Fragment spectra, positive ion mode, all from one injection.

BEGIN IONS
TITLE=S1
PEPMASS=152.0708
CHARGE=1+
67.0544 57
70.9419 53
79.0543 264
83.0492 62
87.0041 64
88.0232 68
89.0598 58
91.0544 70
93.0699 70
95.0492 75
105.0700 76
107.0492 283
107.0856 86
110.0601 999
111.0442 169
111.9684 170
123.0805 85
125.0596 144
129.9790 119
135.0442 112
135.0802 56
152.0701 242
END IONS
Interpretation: Composition C8H10NO2+; not identified further. Estimated probability 1.00. Retention 128 s.
Peak assignments: 67.0544 = C5H7+; 79.0543 = C6H7+; 83.0492 = C5H7O+; 91.0544 = C7H7+; 93.0699 = C7H9+; 95.0492 = C6H7O+; 107.0492 = C7H7O+; 110.0601 = C6H8NO+; 111.0442 = C6H7O2+; 125.0596 = C7H9O2+; 135.0442 = C8H7O2+; 152.0701 = C8H10NO2+ (precursor)

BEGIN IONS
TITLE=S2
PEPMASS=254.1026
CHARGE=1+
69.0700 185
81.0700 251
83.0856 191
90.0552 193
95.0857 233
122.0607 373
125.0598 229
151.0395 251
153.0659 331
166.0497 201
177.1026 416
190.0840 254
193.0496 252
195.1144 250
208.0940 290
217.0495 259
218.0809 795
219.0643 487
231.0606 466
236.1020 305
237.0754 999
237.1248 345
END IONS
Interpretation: Composition C12H16NO5+; not identified further. Estimated probability 0.99. Retention 129 s.
Peak assignments: 69.0700 = C5H9+; 81.0700 = C6H9+; 83.0856 = C6H11+; 90.0552 = C3H8NO2+; 95.0857 = C7H11+; 122.0607 = C7H8NO+; 125.0598 = C7H9O2+; 151.0395 = C8H7O3+; 166.0497 = C8H8NO3+; 193.0496 = C10H9O4+; 218.0809 = C12H12NO3+; 237.0754 = C12H13O5+

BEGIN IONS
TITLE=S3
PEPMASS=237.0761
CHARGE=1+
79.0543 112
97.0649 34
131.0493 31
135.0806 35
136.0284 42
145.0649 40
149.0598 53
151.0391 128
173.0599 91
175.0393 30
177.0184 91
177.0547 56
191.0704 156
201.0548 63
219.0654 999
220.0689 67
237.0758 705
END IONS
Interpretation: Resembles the [M+H]+ spectrum of Citrinin (CC1=c2c(C)c(O)c(C(=O)O)c(O)c2=COC1C, m/z 251.0914); the precursor differs by -CH2. Likely C12H12O5, observed as [M+H]+. The formula is firmer than the structure. Possibly an in-source product of S2. Retention 130 s.
Peak assignments: 145.0649 = C10H9O+; 149.0598 = C9H9O2+; 173.0599 = C11H9O2+; 175.0393 = C10H7O3+; 177.0184 = C9H5O4+; 177.0547 = C10H9O3+; 191.0704 = C11H11O3+; 201.0548 = C12H9O3+; 219.0654 = C12H11O4+; 237.0758 = C12H13O5+ (precursor)

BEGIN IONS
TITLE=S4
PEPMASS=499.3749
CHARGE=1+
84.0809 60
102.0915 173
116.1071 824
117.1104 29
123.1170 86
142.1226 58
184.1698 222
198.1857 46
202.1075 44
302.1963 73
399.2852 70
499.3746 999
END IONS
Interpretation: Likely formula C27H50N2O6 ([M+H]+, ion C27H51N2O6+). Estimated probability 0.96. Retention 130 s.
Peak assignments: 84.0809 = C5H10N+; 102.0915 = C5H12NO+; 116.1071 = C6H14NO+; 123.1170 = C9H15+; 142.1226 = C8H16NO+; 184.1698 = C11H22NO+; 198.1857 = C12H24NO+; 202.1075 = C9H16NO4+; 302.1963 = C15H28NO5+; 399.2852 = C21H39N2O5+; 499.3746 = C27H51N2O6+ (precursor)

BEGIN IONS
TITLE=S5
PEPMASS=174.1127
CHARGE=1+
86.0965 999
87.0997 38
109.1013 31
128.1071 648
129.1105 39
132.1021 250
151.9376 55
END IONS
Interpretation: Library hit: N-acetyl-l-leucine; C8H15NO3; [M+H]+; CC(=O)NC(CC(C)C)C(=O)O. Alternative with the same formula: N-Acetyl-D-allo-isoleucine (CCC(C)C(NC(C)=O)C(=O)O). Retention 131 s.
Peak assignments: 86.0965 = C5H12N+; 128.1071 = C7H14NO+; 132.1021 = C6H14NO2+

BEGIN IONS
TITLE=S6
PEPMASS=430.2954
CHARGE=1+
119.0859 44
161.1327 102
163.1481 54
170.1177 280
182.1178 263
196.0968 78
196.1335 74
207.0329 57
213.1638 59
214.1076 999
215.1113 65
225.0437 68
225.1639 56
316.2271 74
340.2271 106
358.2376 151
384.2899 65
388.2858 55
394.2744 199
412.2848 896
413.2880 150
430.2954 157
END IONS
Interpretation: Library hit: CCC(C)c1c(O)c(C(=O)C2C3C(C)CC(C)CC3C=CC2C2(C)OC2C)c(O)n1C; C26H39NO4; [M+H]+. Retention 132 s.
Peak assignments: 119.0859 = C9H11+; 161.1327 = C12H17+; 163.1481 = C12H19+; 170.1177 = C9H16NO2+ (*c1c(O)c(C(C)CC)n(C)c1O); 182.1178 = C10H16NO2+; 196.0968 = C10H14NO3+ (*C(=O)c1c(O)c(C(C)CC)n(C)c1O); 196.1335 = C11H18NO2+; 213.1638 = C16H21+; 214.1076 = C10H16NO4+; 225.1639 = C17H21+; 316.2271 = C20H30NO2+; 340.2271 = C22H30NO2+; 358.2376 = C22H32NO3+ (*C1C=CC2CC(C)CC(C)C2C1C(=O)c1c(O)c(C(C)CC)n(C)c1O); 384.2899 = C25H38NO2+; 388.2858 = C24H38NO3+; 394.2744 = C26H36NO2+; 412.2848 = C26H38NO3+; 430.2954 = C26H40NO4+ (precursor)

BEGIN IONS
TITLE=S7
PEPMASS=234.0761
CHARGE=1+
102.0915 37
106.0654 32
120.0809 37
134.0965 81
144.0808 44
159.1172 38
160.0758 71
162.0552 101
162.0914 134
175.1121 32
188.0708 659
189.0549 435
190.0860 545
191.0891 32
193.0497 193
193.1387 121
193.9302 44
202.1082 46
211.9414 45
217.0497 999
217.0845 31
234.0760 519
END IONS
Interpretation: Composition C12H12NO4+; not identified further. Estimated probability 0.98. Retention 132 s.
Peak assignments: 134.0965 = C9H12N+; 144.0808 = C10H10N+; 160.0758 = C10H10NO+; 162.0552 = C9H8NO2+; 162.0914 = C10H12NO+; 188.0708 = C11H10NO2+; 189.0549 = C11H9O3+; 190.0860 = C11H12NO2+; 193.0497 = C10H9O4+; 217.0497 = C12H9O4+; 234.0760 = C12H12NO4+ (precursor)

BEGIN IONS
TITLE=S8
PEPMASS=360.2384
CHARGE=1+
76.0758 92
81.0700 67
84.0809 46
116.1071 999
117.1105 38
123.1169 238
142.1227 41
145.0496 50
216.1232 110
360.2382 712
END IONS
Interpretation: Composition C18H34NO6+; not identified further. Estimated probability 0.97. Retention 132 s.
Peak assignments: 76.0758 = C3H10NO+; 81.0700 = C6H9+; 84.0809 = C5H10N+; 116.1071 = C6H14NO+; 123.1169 = C9H15+; 142.1227 = C8H16NO+; 145.0496 = C6H9O4+; 216.1232 = C10H18NO4+; 360.2382 = C18H34NO6+ (precursor)

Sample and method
Sample origin: Alternaria
MS platform: Q Exactive
Study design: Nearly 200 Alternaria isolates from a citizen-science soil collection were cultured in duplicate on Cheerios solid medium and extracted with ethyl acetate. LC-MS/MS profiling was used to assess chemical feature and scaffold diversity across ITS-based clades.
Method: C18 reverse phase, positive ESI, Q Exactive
Material: fungal culture extract
Extract: ethyl acetate
Time: 3 weeks
Study: Chemical and Genetic Fungal Diversity
Accession: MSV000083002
